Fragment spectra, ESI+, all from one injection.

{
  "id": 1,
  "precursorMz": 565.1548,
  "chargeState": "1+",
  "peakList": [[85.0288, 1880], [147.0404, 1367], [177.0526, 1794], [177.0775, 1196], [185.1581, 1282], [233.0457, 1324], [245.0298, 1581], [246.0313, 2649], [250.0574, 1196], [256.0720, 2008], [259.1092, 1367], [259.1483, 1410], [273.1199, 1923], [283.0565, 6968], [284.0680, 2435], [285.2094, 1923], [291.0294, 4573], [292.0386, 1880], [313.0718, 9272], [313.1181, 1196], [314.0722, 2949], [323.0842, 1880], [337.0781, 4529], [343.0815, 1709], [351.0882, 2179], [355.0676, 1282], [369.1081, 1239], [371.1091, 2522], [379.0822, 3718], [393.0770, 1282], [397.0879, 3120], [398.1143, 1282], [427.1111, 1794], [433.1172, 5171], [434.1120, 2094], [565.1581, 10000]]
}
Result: Ion C26H29O14+, likely [M+H]+ of C26H28O14; structure open. Estimated probability 0.98. It comes off at 1.8 min.
Annotated peaks: 85.0288 C4H5O2+; 177.0526 C10H9O3+; 233.0457 C12H9O5+; 245.0298 C9H9O8+; 259.1092 C19H15O+; 259.1483 C20H19+; 283.0565 C16H11O5+; 313.0718 C17H13O6+; 337.0781 C12H17O11+; 343.0815 C18H15O7+; 355.0676 C15H15O10+; 369.1081 C24H17O4+ loss of C2H12O10; 371.1091 C20H19O7+ loss of C6H10O7; 379.0822 C14H19O12+ loss of C12H10O2; 393.0770 C18H17O10+ loss of C8H12O4; 397.0879 C21H17O8+ loss of C5H12O6; 565.1581 C26H29O14+ precursor

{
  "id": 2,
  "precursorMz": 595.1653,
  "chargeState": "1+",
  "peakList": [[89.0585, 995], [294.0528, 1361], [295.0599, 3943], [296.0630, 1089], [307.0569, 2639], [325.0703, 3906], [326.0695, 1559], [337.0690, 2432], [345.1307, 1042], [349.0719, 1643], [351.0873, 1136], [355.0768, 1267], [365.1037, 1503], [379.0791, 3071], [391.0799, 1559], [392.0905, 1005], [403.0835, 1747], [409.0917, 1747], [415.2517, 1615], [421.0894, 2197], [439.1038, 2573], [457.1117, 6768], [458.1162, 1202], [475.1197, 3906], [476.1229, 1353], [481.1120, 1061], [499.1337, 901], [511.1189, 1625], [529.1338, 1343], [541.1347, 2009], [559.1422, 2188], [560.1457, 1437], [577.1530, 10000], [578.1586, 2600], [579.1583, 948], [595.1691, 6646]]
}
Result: [M+H]+ of C27H30O15. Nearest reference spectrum Vicenin 2, c12oc(-c3ccc(O)cc3)cc(=O)c1c(O)c(C1OC(CO)C(O)C(O)C1O)c(O)c2C1OC(CO)C(O)C(O)C1O; the fit is partial, so an isomer is as likely. (Flavonoids). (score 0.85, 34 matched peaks). It comes off at 1.8 min.
Annotated peaks: 295.0599 C17H11O5+; 307.0569 C18H11O5+; 325.0703 C18H13O6+; 337.0690 C19H13O6+; 349.0719 C13H17O11+; 351.0873 C20H15O6+; 355.0768 C19H15O7+; 403.0835 C16H19O12+ loss of C11H12O3; 439.1038 C16H23O14+ loss of C11H8O; 457.1117 C23H21O10+ loss of C4H10O5; 475.1197 C23H23O11+ loss of C4H8O4; 481.1120 C25H21O10+ loss of C2H10O5; 511.1189 C26H23O11+ loss of CH8O4; 529.1338 C26H25O12+ loss of CH6O3; 541.1347 C27H25O12+ loss of 3 H2O; 559.1422 C27H27O13+ loss of 2 H2O; 577.1530 C27H29O14+ loss of H2O; 595.1691 C27H31O15+ precursor

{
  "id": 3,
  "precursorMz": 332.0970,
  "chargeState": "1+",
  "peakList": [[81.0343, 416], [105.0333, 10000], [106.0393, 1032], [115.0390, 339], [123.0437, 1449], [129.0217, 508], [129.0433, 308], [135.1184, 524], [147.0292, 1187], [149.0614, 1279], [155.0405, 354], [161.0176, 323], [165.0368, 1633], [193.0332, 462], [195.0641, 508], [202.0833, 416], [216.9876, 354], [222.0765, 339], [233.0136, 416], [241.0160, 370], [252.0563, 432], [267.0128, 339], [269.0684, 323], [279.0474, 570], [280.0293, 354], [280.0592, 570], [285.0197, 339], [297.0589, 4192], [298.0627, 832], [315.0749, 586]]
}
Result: Ion C13H18NO9+, likely [M+NH4]+ of C13H14O9; structure open. Estimated probability 0.96. It comes off at 0.9 min.
Annotated peaks: 81.0343 C5H5O+; 105.0333 C7H5O+; 123.0437 C7H7O2+; 147.0292 C5H7O5+ loss of C8H11NO4; 193.0332 C6H9O7+ loss of C7H9NO2; 195.0641 C10H11O4+ loss of C3H7NO5; 279.0474 C13H11O7+ loss of 2 H2O + NH3; 297.0589 C13H13O8+ loss of H2O + NH3
Structure candidates for C13H14O9 [M+NH4]+, most likely first: 2-benzoyloxy-3,4,5-trihydroxyhexanedioic acid, O=C(OC(C(=O)O)C(O)C(O)C(O)C(=O)O)c1ccccc1 0.50; O=C(OC(C(O)C(=O)O)C(O)C(O)C(=O)O)c1ccccc1 (in silico) 0.04; not listed 0.46

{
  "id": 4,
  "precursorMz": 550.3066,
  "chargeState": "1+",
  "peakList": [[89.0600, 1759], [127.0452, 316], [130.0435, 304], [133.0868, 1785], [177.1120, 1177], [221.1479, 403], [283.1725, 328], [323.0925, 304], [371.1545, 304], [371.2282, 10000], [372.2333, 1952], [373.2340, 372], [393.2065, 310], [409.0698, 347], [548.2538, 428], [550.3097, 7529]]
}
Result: Ion C22H48NO14+, likely [M+NH4]+ of C22H44O14; structure open. Class: Organooxygen compounds. Estimated probability 0.91. It comes off at 1.7 min.
Annotated peaks: 89.0600 C4H9O2+; 133.0868 C6H13O3+; 177.1120 C8H17O4+; 371.2282 C16H35O9+ loss of C6H13NO5; 550.3097 C22H48NO14+ precursor
Structure candidates for C22H44O14 [M+NH4]+, most likely first: OCCOCCOCCOCCOCCOCCOCCOCCOC1OC(CO)C(O)C(O)C1O (in silico) 0.20; not listed 0.80

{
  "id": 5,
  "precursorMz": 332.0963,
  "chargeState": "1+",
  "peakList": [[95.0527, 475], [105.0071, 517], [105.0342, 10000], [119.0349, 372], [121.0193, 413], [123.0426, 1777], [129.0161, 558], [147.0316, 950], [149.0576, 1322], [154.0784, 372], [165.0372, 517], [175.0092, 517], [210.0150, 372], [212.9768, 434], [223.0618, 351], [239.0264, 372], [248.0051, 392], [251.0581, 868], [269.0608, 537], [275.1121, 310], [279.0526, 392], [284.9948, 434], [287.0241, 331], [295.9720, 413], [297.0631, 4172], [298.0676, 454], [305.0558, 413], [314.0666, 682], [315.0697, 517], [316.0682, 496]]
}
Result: Ion C13H18NO9+, likely [M+NH4]+ of C13H14O9; structure open. Estimated probability 0.96. It comes off at 1.0 min.
Annotated peaks: 105.0342 C7H5O+; 123.0426 C7H7O2+; 149.0576 C9H9O2+ loss of C4H9NO7; 165.0372 C5H9O6+ loss of C8H9NO3; 175.0092 C2H7O9+ loss of C11H11N; 315.0697 C13H15O9+ loss of NH3; 316.0682 C12H14NO9+ loss of CH4
Structure candidates for C13H14O9 [M+NH4]+, most likely first: 2-benzoyloxy-3,4,5-trihydroxyhexanedioic acid, O=C(OC(C(=O)O)C(O)C(O)C(O)C(=O)O)c1ccccc1 0.50; O=C(OC(C(O)C(=O)O)C(O)C(O)C(=O)O)c1ccccc1 (in silico) 0.04; not listed 0.46

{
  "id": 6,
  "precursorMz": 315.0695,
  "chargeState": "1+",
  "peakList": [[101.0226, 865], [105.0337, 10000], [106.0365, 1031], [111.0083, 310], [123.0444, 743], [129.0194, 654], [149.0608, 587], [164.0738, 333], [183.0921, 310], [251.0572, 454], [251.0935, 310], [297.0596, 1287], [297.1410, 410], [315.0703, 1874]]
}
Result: Composition C13H15O9+; not identified further. Another ion of the same compound would help confirm this. Estimated probability 0.90. It comes off at 0.9 min.
Annotated peaks: 101.0226 C4H5O3+; 105.0337 C7H5O+; 123.0444 C7H7O2+ loss of C6H8O7; 297.0596 C13H13O8+ loss of H2O; 315.0703 C13H15O9+ precursor

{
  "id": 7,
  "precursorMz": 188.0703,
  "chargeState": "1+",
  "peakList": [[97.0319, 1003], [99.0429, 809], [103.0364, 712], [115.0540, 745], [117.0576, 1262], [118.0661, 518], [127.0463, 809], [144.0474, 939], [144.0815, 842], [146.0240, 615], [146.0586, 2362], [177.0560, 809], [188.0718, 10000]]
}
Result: Composition C11H10NO2+; not identified further. Estimated probability 0.98. It comes off at 1.3 min.
Annotated peaks: 99.0429 C5H7O2+ loss of C6H3N; 115.0540 C9H7+ loss of C2H3NO2; 118.0661 C8H8N+ loss of C3H2O2; 144.0815 C10H10N+ loss of CO2; 146.0586 C9H8NO+ loss of C2H2O; 188.0718 C11H10NO2+ precursor

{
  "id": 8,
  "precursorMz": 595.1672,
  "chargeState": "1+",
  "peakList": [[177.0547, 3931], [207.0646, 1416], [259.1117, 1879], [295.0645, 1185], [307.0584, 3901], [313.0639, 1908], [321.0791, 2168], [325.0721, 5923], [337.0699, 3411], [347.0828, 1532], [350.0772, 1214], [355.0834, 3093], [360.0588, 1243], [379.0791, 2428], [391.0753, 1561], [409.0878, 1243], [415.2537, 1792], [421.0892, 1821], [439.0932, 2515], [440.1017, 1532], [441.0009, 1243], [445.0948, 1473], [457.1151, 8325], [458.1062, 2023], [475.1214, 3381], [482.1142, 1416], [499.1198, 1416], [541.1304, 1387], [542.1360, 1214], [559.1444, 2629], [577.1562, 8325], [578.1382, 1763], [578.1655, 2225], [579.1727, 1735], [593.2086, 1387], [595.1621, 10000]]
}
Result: Composition C27H31O15+; not identified further. Estimated probability 1.00. It comes off at 1.6 min.
Annotated peaks: 177.0547 C10H9O3+; 207.0646 C11H11O4+; 259.1117 C19H15O+; 295.0645 C10H15O10+; 307.0584 C18H11O5+; 321.0791 C12H17O10+; 337.0699 C19H13O6+; 347.0828 C10H19O13+; 445.0948 C18H21O13+ loss of C9H10O2; 475.1214 C23H23O11+ loss of C4H8O4; 499.1198 C25H23O11+ loss of C2H8O4; 541.1304 C27H25O12+ loss of 3 H2O; 559.1444 C27H27O13+ loss of 2 H2O; 577.1562 C27H29O14+ loss of H2O; 595.1621 C27H31O15+ precursor

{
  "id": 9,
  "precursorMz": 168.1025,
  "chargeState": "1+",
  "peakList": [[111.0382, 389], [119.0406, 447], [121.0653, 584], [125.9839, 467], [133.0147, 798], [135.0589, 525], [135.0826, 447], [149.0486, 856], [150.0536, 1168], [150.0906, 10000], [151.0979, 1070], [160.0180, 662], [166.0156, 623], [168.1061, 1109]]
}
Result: Ion C9H14NO2+, likely [M+H]+ of C9H13NO2; structure open. Estimated probability 0.95. It comes off at 0.4 min.
Annotated peaks: 121.0653 C8H9O+ loss of CH5NO; 150.0906 C9H12NO+ loss of H2O

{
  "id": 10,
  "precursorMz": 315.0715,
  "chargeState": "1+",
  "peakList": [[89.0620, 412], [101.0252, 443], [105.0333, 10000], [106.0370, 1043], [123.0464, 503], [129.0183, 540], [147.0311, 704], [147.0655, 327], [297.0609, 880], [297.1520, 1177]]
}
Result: Composition C13H15O9+; not identified further. Another ion of the same compound would help confirm this. Estimated probability 0.92. It comes off at 1.5 min.
Annotated peaks: 105.0333 C7H5O+; 129.0183 C5H5O4+ loss of C8H10O5; 297.0609 C13H13O8+ loss of H2O

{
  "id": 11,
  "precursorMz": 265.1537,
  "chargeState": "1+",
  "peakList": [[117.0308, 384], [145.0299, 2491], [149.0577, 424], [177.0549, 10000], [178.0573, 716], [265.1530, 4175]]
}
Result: Feruloylputrescine, C14H20N2O3, [M+H]+, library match (level 2). SMILES COc1cc(C=CC(=O)NCCCCN)ccc1O. It comes off at 1.5 min.
Annotated peaks: 149.0577 C9H9O2+ (*C=Cc1ccc(O)c(OC)c1); 177.0549 C10H9O3+ feruloyl acylium; 265.1530 C14H21N2O3+ precursor

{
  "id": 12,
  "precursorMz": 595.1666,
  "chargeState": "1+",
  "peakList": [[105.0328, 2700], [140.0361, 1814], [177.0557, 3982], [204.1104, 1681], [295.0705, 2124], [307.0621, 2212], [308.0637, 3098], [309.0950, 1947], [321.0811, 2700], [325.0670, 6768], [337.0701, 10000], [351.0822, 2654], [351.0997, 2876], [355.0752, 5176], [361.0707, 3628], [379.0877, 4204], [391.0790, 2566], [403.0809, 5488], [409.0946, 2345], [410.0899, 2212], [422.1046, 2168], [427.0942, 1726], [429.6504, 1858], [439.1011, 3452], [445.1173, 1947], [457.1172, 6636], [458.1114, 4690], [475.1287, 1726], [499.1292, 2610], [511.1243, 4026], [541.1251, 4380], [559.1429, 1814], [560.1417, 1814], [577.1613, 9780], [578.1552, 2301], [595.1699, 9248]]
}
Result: Composition C27H31O15+; not identified further. Estimated probability 1.00. It comes off at 1.6 min.
Annotated peaks: 105.0328 C7H5O+; 307.0621 C11H15O10+; 309.0950 C15H17O7+; 321.0811 C12H17O10+; 325.0670 C18H13O6+; 337.0701 C19H13O6+; 351.0822 C20H15O6+; 351.0997 C24H15O3+; 379.0877 C14H19O12+; 409.0946 C15H21O13+ loss of C12H10O2; 445.1173 C15H25O15+ loss of C12H6; 457.1172 C16H25O15+ loss of C11H6; 511.1243 C26H23O11+ loss of CH8O4; 559.1429 C27H27O13+ loss of 2 H2O; 595.1699 C27H31O15+ precursor

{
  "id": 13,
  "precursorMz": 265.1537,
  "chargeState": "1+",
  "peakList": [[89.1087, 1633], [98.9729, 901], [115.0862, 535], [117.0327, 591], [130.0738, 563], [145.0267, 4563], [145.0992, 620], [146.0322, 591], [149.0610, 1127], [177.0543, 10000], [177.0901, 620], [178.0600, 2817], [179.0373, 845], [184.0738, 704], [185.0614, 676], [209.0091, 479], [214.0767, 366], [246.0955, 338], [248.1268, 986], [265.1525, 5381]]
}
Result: C14H20N2O3, [M+H]+: Feruloylputrescine or an isomer (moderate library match). c1cc(C=CC(=O)NCCCCN)cc(OC)c1O. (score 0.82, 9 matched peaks). It comes off at 1.3 min.
Annotated peaks: 115.0862 C5H11N2O+ loss of C9H10O2; 117.0327 C8H5O+ loss of C6H16N2O2; 145.0267 C9H5O2+ loss of C5H16N2O; 177.0543 C10H9O3+ loss of C4H12N2; 248.1268 C14H18NO3+ loss of NH3; 265.1525 C14H21N2O3+ precursor

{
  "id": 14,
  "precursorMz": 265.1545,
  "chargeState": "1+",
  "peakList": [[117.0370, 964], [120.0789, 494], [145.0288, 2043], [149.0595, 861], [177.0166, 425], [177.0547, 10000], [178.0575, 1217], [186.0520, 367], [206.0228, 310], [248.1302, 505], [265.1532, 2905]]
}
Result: C14H20N2O3, [M+H]+: Feruloylputrescine or an isomer (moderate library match). COc1cc(C=CC(=O)NCCCCN)ccc1O. Class: Cinnamic acids and derivatives. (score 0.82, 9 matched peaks). It comes off at 1.5 min.
Annotated peaks: 145.0288 C9H5O2+ loss of C5H16N2O; 149.0595 C9H9O2+ loss of C5H12N2O; 177.0547 C10H9O3+ loss of C4H12N2; 265.1532 C14H21N2O3+ precursor

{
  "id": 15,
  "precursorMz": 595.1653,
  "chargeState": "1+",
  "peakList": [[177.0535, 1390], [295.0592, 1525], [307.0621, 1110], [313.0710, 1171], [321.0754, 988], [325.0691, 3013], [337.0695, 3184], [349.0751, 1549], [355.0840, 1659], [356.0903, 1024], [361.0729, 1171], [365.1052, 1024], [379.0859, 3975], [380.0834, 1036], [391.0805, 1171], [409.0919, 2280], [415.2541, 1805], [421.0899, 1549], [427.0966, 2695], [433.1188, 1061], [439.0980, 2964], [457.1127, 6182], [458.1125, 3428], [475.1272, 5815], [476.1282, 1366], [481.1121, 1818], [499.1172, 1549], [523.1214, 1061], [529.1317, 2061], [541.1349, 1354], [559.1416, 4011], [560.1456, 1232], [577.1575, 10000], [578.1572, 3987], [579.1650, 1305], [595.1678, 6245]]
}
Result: Composition C27H31O15+; not identified further. Estimated probability 1.00. It comes off at 1.7 min.
Annotated peaks: 177.0535 C10H9O3+; 295.0592 C17H11O5+; 307.0621 C11H15O10+; 313.0710 C17H13O6+; 321.0754 C19H13O5+; 325.0691 C18H13O6+; 337.0695 C19H13O6+; 349.0751 C13H17O11+; 355.0840 C12H19O12+; 361.0729 C14H17O11+; 365.1052 C14H21O11+; 379.0859 C14H19O12+; 427.0966 C22H19O9+ loss of C5H12O6; 481.1121 C25H21O10+ loss of C2H10O5; 499.1172 C25H23O11+ loss of C2H8O4; 523.1214 C27H23O11+ loss of H8O4; 529.1317 C26H25O12+ loss of CH6O3; 541.1349 C27H25O12+ loss of 3 H2O; 559.1416 C27H27O13+ loss of 2 H2O; 577.1575 C27H29O14+ loss of H2O; 595.1678 C27H31O15+ precursor

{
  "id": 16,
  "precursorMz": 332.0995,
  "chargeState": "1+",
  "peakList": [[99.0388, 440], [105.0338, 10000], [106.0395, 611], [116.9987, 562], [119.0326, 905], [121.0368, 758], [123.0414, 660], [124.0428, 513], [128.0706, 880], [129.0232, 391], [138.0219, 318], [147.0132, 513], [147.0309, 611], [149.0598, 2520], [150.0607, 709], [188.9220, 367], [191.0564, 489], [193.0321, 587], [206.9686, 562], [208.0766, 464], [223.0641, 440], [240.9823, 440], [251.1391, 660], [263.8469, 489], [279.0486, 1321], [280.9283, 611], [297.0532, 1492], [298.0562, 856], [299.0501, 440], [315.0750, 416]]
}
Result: Ion C13H18NO9+, likely [M+NH4]+ of C13H14O9; structure open. Estimated probability 0.93. It comes off at 0.5 min.
Annotated peaks: 105.0338 C7H5O+; 119.0326 C4H7O4+; 149.0598 C9H9O2+ loss of C4H9NO7; 193.0321 C6H9O7+ loss of C7H9NO2; 279.0486 C13H11O7+ loss of 2 H2O + NH3; 298.0562 C12H12NO8+ loss of CH6O
Structure candidates for C13H14O9 [M+NH4]+, most likely first: 2-benzoyloxy-3,4,5-trihydroxyhexanedioic acid, O=C(OC(C(=O)O)C(O)C(O)C(O)C(=O)O)c1ccccc1 0.50; O=C(OC(C(O)C(=O)O)C(O)C(O)C(=O)O)c1ccccc1 (in silico) 0.04; not listed 0.46

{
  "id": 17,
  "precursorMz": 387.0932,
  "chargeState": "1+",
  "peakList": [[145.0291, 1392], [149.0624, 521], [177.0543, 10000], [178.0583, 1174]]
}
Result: Ion C16H19O11+, likely [M+H]+ of C16H18O11; structure open. Estimated probability 0.97. It comes off at 1.3 min.
Annotated peaks: 145.0291 C9H5O2+; 177.0543 C10H9O3+
Structure candidates for C16H18O11 [M+H]+, most likely first: O-Feruloylgalactaric acid, COc1cc(C=CC(=O)OC(C(=O)O)C(O)C(O)C(O)C(=O)O)ccc1O 0.30; not listed 0.70

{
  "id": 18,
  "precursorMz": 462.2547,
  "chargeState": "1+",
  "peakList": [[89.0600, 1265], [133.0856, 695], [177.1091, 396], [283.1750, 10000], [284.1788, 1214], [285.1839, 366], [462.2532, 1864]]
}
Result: Ion C18H40NO12+, likely [M+NH4]+ of C18H36O12; structure open. Class: Organooxygen compounds. Estimated probability 0.99. It comes off at 1.4 min.
Annotated peaks: 89.0600 C4H9O2+; 133.0856 C6H13O3+; 283.1750 C12H27O7+ loss of C6H13NO5; 462.2532 C18H40NO12+ precursor
Structure candidates for C18H36O12 [M+NH4]+, most likely first: OCCOCCOCCOCCOCCOCCOC1OC(CO)C(O)C(O)C1O (in silico) 0.20; not listed 0.80

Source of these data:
Organism or sample type: Citrus sinensis
Instrument: maXis 4G
Study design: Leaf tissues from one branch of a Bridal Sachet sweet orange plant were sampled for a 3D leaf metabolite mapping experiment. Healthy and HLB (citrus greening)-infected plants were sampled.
Material: leaf
Extract: ethanol (100%)
Dataset: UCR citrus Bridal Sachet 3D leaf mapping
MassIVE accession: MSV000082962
